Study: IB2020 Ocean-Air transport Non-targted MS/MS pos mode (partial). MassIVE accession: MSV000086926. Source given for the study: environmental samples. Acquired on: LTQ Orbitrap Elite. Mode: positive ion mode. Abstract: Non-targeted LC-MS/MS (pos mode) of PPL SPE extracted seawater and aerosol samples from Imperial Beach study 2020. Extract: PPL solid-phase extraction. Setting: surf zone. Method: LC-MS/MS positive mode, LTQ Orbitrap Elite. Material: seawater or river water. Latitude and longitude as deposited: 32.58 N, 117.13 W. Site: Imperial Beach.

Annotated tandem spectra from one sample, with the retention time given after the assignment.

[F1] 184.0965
- 110.0594 = 6 C6H8NO+ (loss of C3H6O2)
- 124.0751 = 27 C7H10NO+ (loss of C2H4O2)
- 138.0909 = 6 C8H12NO+ (loss of CH2O2)
- 142.0860 = 1 C7H12NO2+ (loss of C2H2O)
- 152.0696 = 3 C8H10NO2+ (loss of CH4O)
- 156.0110 = 2
- 160.0300 = 2
- 166.0855 = 11 C9H12NO2+ (loss of H2O)
- 166.1213 = 2
- 184.0957 = 100 C9H14NO3+ (precursor)
ID: The ion is C9H14NO3+. (p = 1.00). RT 3.5 min.

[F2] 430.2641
- 87.0435 = 22 C4H7O2+
- 89.0592 = 52 C4H9O2+
- 103.0383 = 100 C4H7O3+
- 104.0416 = 5
- 107.0695 = 6 C4H11O3+
- 121.0855 = 4 C5H13O3+
- 131.0696 = 22 C6H11O3+
- 133.0853 = 76 C6H13O3+
- 134.0886 = 6
- 147.0645 = 20 C6H11O4+
- 163.0958 = 8 C7H15O4+
- 175.0960 = 14 C8H15O4+
- 177.1114 = 25 C8H17O4+
- 191.0910 = 7 C8H15O5+
- 207.1222 = 8 C9H19O5+
- 219.1218 = 4 C10H19O5+
- 235.1170 = 8 C10H19O6+ (loss of C8H21NO4)
- 339.2024 = 4
- 385.2073 = 10
- 413.1726 = 5
ID: Likely formula C18H36O10 ([M+NH4]+, ion C18H40NO10+). (p = 0.92). RT 3.3 min.
Candidates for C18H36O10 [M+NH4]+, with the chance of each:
- 35% CCOC(=O)COCCOCCOCCOCCOCCOCCOCCO
- 13% COC(=O)CCOCCOCCOCCOCCOCCOCCOCCO
- 52% none of these

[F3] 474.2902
- 86.0959 = 10
- 87.0435 = 23 C4H7O2+
- 89.0591 = 57 C4H9O2+
- 102.0548 = 4
- 103.0384 = 100 C4H7O3+
- 104.0422 = 5
- 107.0698 = 8 C4H11O3+
- 131.0698 = 18 C6H11O3+
- 133.0853 = 81 C6H13O3+
- 134.0887 = 8
- 147.0646 = 18 C6H11O4+
- 163.0952 = 9 C7H15O4+
- 175.0958 = 11 C8H15O4+
- 177.1114 = 25 C8H17O4+
- 191.0912 = 6 C8H15O5+
- 196.0957 = 5 C10H14NO3+
- 203.1391 = 5
- 207.1226 = 6 C9H19O5+
- 235.1166 = 5 C10H19O6+
- 245.1115 = 20
- 273.1070 = 12
- 411.1473 = 5
- 429.1646 = 6
- 439.1477 = 5
- 442.1557 = 5
- 443.1401 = 5
- 456.2059 = 5
- 457.1505 = 10
- 457.1983 = 7
ID: Likely formula C20H40O11 ([M+NH4]+, ion C20H44NO11+). (p = 0.95). RT 3.5 min.
Candidates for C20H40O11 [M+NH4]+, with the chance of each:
- 19% CCOC(=O)COCCOCCOCCOCCOCCOCCOCCOCCO (in silico)
- 81% none of these

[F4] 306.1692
- 96.0800 = 2 C6H10N+
- 205.0850 = 1 C12H13O3+ (loss of C5H11NO)
- 228.1386 = 1
- 256.1322 = 3 C16H18NO2+ (loss of CH6O2)
- 260.1645 = 1
- 273.1344 = 1
- 274.1094 = 2
- 274.1424 = 7 C16H20NO3+ (loss of CH4O)
- 288.1585 = 8 C17H22NO3+ (loss of H2O)
- 306.1693 = 100 C17H24NO4+ (precursor)
ID: Likely formula C17H23NO4 ([M+H]+, ion C17H24NO4+). (p = 0.92). RT 3.2 min.
Candidates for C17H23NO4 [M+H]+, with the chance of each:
- 21% COC1CC=C2CCN3CCCC4(O)COC(=O)C=C4C23C1
- 6% COC1CC=C2CCN3CCCC4(CO)OC(=O)C=C4C23C1
- 4% CCC1=CC2CC3(OC(=O)C=C13)C1CCC(C(OC)OC)N21
- 3% COC(=O)CCC1CC2=CC(=O)OC23CC1N1CCCCC13 (in silico)
- 66% none of these

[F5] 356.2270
- 89.0591 = 20 C4H9O2+
- 117.0540 = 100 C5H9O3+
- 118.0572 = 5
- 133.0854 = 23 C6H13O3+
- 161.0802 = 12 C7H13O4+ (loss of C8H21NO4)
- 177.1115 = 9 C8H17O4+ (loss of C7H17NO4)
- 311.1687 = 18 C13H27O8+ (loss of C2H7N)
- 338.1219 = 5
- 356.2227 = 9 C15H34NO8+ (precursor)
ID: Likely formula C15H30O8 ([M+NH4]+, ion C15H34NO8+). (p = 0.95). RT 3.4 min.
Candidates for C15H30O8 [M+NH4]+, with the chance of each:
- 30% CCOCCOCCOCCOCCOCCOCC(=O)OC
- 4% CCOC(=O)CCOCCOCCOCCOCCOCCO
- 66% none of these

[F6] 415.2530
- 87.0435 = 5 C4H7O2+
- 89.0591 = 100 C4H9O2+
- 107.0697 = 7 C4H11O3+
- 133.0853 = 83 C6H13O3+
- 177.1114 = 13 C8H17O4+
ID: [M+H]+ of C18H38O10. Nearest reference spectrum Nonaethylene glycol, C(COCCOCCOCCO)OCCOCCOCCOCCOCCO; the fit is partial, so an isomer is as likely. RT 3.5 min.

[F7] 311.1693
- 59.0487 = 5 C3H7O+
- 89.0591 = 20 C4H9O2+
- 117.0539 = 100 C5H9O3+ (loss of C8H18O5)
- 133.0852 = 12 C6H13O3+ (loss of C7H14O5)
- 161.0801 = 4 C7H13O4+ (loss of C6H14O4)
- 251.1067 = 4
- 279.0978 = 4
- 279.1330 = 4
- 293.1144 = 9
- 293.1496 = 9
- 294.1332 = 4
ID: Likely formula C13H26O8 ([M+H]+, ion C13H27O8+). (p = 0.92). RT 3.4 min.
Candidates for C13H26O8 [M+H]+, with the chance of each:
- 38% COC(=O)COCCOCCOCCOCCOCCO
- 62% none of these

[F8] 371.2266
- 87.0434 = 4 C4H7O2+
- 89.0590 = 100 C4H9O2+
- 90.0622 = 6
- 107.0695 = 7 C4H11O3+
- 133.0851 = 81 C6H13O3+
- 134.0885 = 7
- 177.1112 = 14 C8H17O4+ (loss of C8H18O5)
ID: The ion is C16H35O9+. Class: Organooxygen compounds. (p = 0.99). RT 3.2 min.

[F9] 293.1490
- 124.0744 = 1 C7H10NO+ (loss of C8H11NO3)
- 136.0749 = 1 C8H10NO+ (loss of C7H11NO3)
- 163.0856 = 4 C9H11N2O+ (loss of C6H10O3)
- 190.1221 = 1 C12H16NO+ (loss of C3H5NO3)
- 201.0898 = 1 C13H13O2+ (loss of C2H8N2O2)
- 204.1373 = 1 C13H18NO+ (loss of C2H3NO3)
- 205.0845 = 1 C12H13O3+ (loss of C3H8N2O)
- 206.0801 = 1 C11H12NO3+ (loss of C4H9NO)
- 206.1039 = 13 C11H14N2O2+•
- 208.1197 = 1
- 220.0956 = 1 C12H14NO3+ (loss of C3H7NO)
- 220.1193 = 2 C12H16N2O2+•
- 229.0851 = 1 C14H13O3+ (loss of CH8N2O)
- 229.1214 = 1
- 230.1166 = 1 C14H16NO2+ (loss of CH5NO2)
- 232.1324 = 1 C14H18NO2+ (loss of CH3NO2)
- 233.0913 = 1 C12H13N2O3+ (loss of C3H8O)
- 233.1274 = 1 C13H17N2O2+ (loss of C2H4O2)
- 247.0969 = 1
- 247.1050 = 1
- 247.1452 = 2
- 248.0898 = 1 C13H14NO4+ (loss of C2H7N)
- 248.1270 = 13 C14H18NO3+ (loss of CH3NO)
- 249.1252 = 1
- 249.1587 = 1 C14H21N2O2+ (loss of CO2)
- 258.1115 = 1 C15H16NO3+ (loss of H2O + NH3)
- 261.0879 = 1
- 261.1222 = 13 C14H17N2O3+ (loss of CH4O)
- 265.1213 = 1
- 265.1533 = 2 C14H21N2O3+ (loss of CO)
- 275.1023 = 4
- 275.1376 = 9 C15H19N2O3+ (loss of H2O)
- 276.0859 = 1
- 276.1218 = 4 C15H18NO4+ (loss of NH3)
- 279.1330 = 1 C14H19N2O4+ (loss of CH2)
- 293.1492 = 100 C15H21N2O4+ (precursor)
ID: Likely formula C15H20N2O4 ([M+H]+, ion C15H21N2O4+). (p = 0.75). RT 3.2 min.
Candidates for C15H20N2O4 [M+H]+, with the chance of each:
- 12% Bripiodionen, CC(C)C1OC(=C2C(=O)C(CC(N)=O)N=C2O)C=CC1C
- 9% Epiderstatin, CC1CC(C)C(O)=NC1=CC(=O)CC1CC(=O)N=C(O)C1
- 79% none of these

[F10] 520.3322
- 87.0434 = 7 C4H7O2+
- 89.0591 = 87 C4H9O2+ (piece *CCOCCO)
- 107.0695 = 7
- 133.0852 = 100 C6H13O3+ (piece *CCOCCOCCO)
- 177.1113 = 22 C8H17O4+ (piece *CCOCCOCCOCCO)
ID: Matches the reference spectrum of undecaethylene glycol. Formula C22H46O12, ion [M+NH4]+, structure O(CCOCCO)CCOCCOCCOCCOCCOCCOCCOCCOCCO. Belongs to Organooxygen compounds. RT 3.8 min.

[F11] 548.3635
- 87.0435 = 8 C4H7O2+
- 89.0591 = 87 C4H9O2+
- 107.0697 = 7 C4H11O3+
- 131.0696 = 5 C6H11O3+
- 133.0853 = 100 C6H13O3+
- 134.0886 = 7
- 177.1114 = 25 C8H17O4+
ID: Likely formula C24H50O12 ([M+NH4]+, ion C24H54NO12+). Class: Organooxygen compounds. (p = 0.95). RT 3.8 min.
Candidates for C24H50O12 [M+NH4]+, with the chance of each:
- 13% CCOCCOCCOCCOCCOCCOCCOCCOCCOCCOCCOCCO (in silico)
- 87% none of these

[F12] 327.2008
- 89.0592 = 100 C4H9O2+
- 107.0697 = 7 C4H11O3+
- 133.0854 = 89 C6H13O3+ (loss of C8H18O5)
- 134.0887 = 5
- 177.1116 = 14 C8H17O4+ (loss of C6H14O4)
- 327.1976 = 8 C14H31O8+ (precursor)
ID: The ion is C14H31O8+. (p = 1.00). RT 2.9 min.

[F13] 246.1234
- 83.0599 = 5 C4H7N2+ (loss of C9H9NO2)
- 104.0489 = 7 C7H6N+ (loss of C6H10N2O2)
- 204.1125 = 42 C11H14N3O+ (loss of C2H2O)
- 228.1124 = 100 C13H14N3O+ (loss of H2O)
- 246.1222 = 21 C13H16N3O2+ (precursor)
ID: Putatively 4-Acetamidoantipyrine (C13H15N3O2, [M+H]+): CC(=O)Nc1c(C)n(C)n(-c2ccccc2)c1=O. Class: Organoheterocyclic compounds > Azoles. RT 3.0 min.

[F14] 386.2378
- 87.0434 = 25 C4H7O2+
- 89.0591 = 52 C4H9O2+
- 90.0631 = 8
- 103.0383 = 100 C4H7O3+
- 104.0421 = 14
- 107.0701 = 9 C4H11O3+
- 121.0861 = 9 C5H13O3+
- 131.0695 = 20 C6H11O3+
- 133.0854 = 72 C6H13O3+
- 134.0887 = 15
- 140.0707 = 5
- 144.0643 = 5
- 147.0643 = 17 C6H11O4+
- 156.0647 = 40 C7H10NO3+
- 175.0969 = 20
- 177.1121 = 22 C8H17O4+
- 191.0910 = 13 C8H15O5+ (loss of C8H21NO4)
- 191.1061 = 6 C12H15O2+ (loss of C4H21NO7)
- 207.1227 = 11 C9H19O5+ (loss of C7H17NO4)
- 209.1379 = 5 C9H21O5+ (loss of C7H15NO4)
- 232.0807 = 8
- 235.1172 = 10
- 251.1030 = 11
- 297.1548 = 10
- 327.0944 = 5
- 327.1255 = 5
- 336.1900 = 14
- 341.1453 = 7
- 341.1808 = 20
- 342.1821 = 16
- 354.1153 = 6
- 368.1237 = 8
- 368.1572 = 11
- 368.2033 = 7
- 369.1057 = 8
- 369.1413 = 19
ID: The ion is C16H36NO9+. (p = 0.94). RT 3.0 min.

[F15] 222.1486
- 106.0645 = 1 C7H8N+ (loss of C6H12O2)
- 108.0801 = 4 C7H10N+ (loss of C6H10O2)
- 122.0956 = 2 C8H12N+ (loss of C5H8O2)
- 150.0907 = 15 C9H12NO+ (loss of C4H8O)
- 152.1056 = 1 C9H14NO+ (loss of C4H6O)
- 161.0954 = 1 C11H13O+ (loss of C2H7NO)
- 162.0537 = 1
- 162.0904 = 1 C10H12NO+ (loss of C3H8O)
- 176.0695 = 1
- 176.1058 = 1 C11H14NO+ (loss of C2H6O)
- 176.1423 = 1 C12H18N+ (loss of CH2O2)
- 178.0855 = 1 C10H12NO2+ (loss of C3H8)
- 179.1059 = 2 C11H15O2+ (loss of C2H5N)
- 190.0851 = 2
- 190.1212 = 1 C12H16NO+ (loss of CH4O)
- 194.0801 = 1
- 194.1172 = 1 C11H16NO2+ (loss of C2H4)
- 194.1530 = 3 C12H20NO+ (loss of CO)
- 204.0645 = 2
- 204.1008 = 3
- 204.1374 = 7 C13H18NO+ (loss of H2O)
- 205.1214 = 1 C13H17O2+ (loss of NH3)
- 208.0597 = 1
- 222.1475 = 100 C13H20NO2+ (precursor)
ID: The ion is C13H20NO2+. (p = 0.99). RT 3.1 min.

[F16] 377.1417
- 303.1036 = 1 C11H20NaO8+ (loss of C3H6O2)
- 319.1351 = 10 C12H24NaO8+ (loss of C2H2O2)
- 320.1386 = 1
- 377.1399 = 100 C14H26NaO10+ (precursor)
ID: The ion is C14H26NaO10+. (p = 0.93). RT 3.0 min.

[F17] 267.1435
- 59.0487 = 5 C3H7O+
- 89.0591 = 16 C4H9O2+ (loss of C7H14O5)
- 117.0540 = 100 C5H9O3+ (loss of C6H14O4)
- 133.0853 = 13 C6H13O3+ (loss of C5H10O4)
ID: Likely formula C11H22O7 ([M+H]+, ion C11H23O7+). Class: Carboxylic acids and derivatives. (p = 1.00). RT 3.0 min.
Candidates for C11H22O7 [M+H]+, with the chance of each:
- 37% COC(=O)COCCOCCOCCOCCO
- 63% none of these

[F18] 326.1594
- 74.0232 = 10
- 88.0388 = 5 C3H6NO2+
- 95.0850 = 13 C7H11+
- 119.0850 = 3 C9H11+
- 126.0545 = 4 C6H8NO2+
- 152.0702 = 5 C8H10NO2+ (loss of C8H14O4)
- 155.1062 = 11 C9H15O2+ (loss of C7H9NO4)
- 157.1009 = 3 C12H13+ (loss of C4H11NO6)
- 161.0956 = 10 C11H13O+ (loss of C5H11NO5)
- 165.0905 = 8 C10H13O2+ (loss of C6H11NO4)
- 175.1112 = 20 C12H15O+ (loss of C4H9NO5)
- 189.0905 = 4 C12H13O2+ (loss of C4H11NO4)
- 191.1061 = 5 C12H15O2+ (loss of C4H9NO4)
- 193.1217 = 19 C12H17O2+ (loss of C4H7NO4)
- 198.0755 = 6 C9H12NO4+ (loss of C7H12O2)
- 202.1220 = 11 C13H16NO+ (loss of C3H8O5)
- 203.1061 = 29 C13H15O2+ (loss of C3H9NO4)
- 204.1100 = 3
- 207.1370 = 4 C13H19O2+ (loss of C3H5NO4)
- 220.1326 = 7 C13H18NO2+ (loss of C3H6O4)
- 221.1165 = 8 C13H17O3+ (loss of C3H7NO3)
- 230.1169 = 13 C14H16NO2+ (loss of C2H8O4)
- 234.1480 = 6 C14H20NO2+ (loss of C2H4O4)
- 235.1322 = 3 C14H19O3+ (loss of C2H5NO3)
- 248.1274 = 27 C14H18NO3+ (loss of C2H6O3)
- 249.1313 = 4
- 262.1428 = 4 C15H20NO3+ (loss of CH2O2 + H2O)
- 266.1379 = 22 C14H20NO4+ (loss of C2H4O2)
- 267.1410 = 3
- 276.1218 = 6 C15H18NO4+ (loss of CH6O2)
- 280.1535 = 67 C15H22NO4+ (loss of CH2O2)
- 281.1566 = 10
- 294.1328 = 16 C15H20NO5+ (loss of CH4O)
- 308.1480 = 11 C16H22NO5+ (loss of H2O)
- 326.1588 = 100 C16H24NO6+ (precursor)
ID: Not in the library, but it fragments like 3-Pyrrolidineacetic acid, 2-carboxy-4-[(1Z,3E,5R)-5-carboxy-1-methyl-1,3-hexadien-1-yl]-, (2S,3S,4S)- (CC(=CC=CC(C)C(=O)O)C1CNC(C(=O)O)C1CC(=O)O) offset by +14.0157 = +CH2. (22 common, 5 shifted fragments) Ion C16H24NO6+, neutral C16H23NO6. The link is tentative. RT 3.8 min.
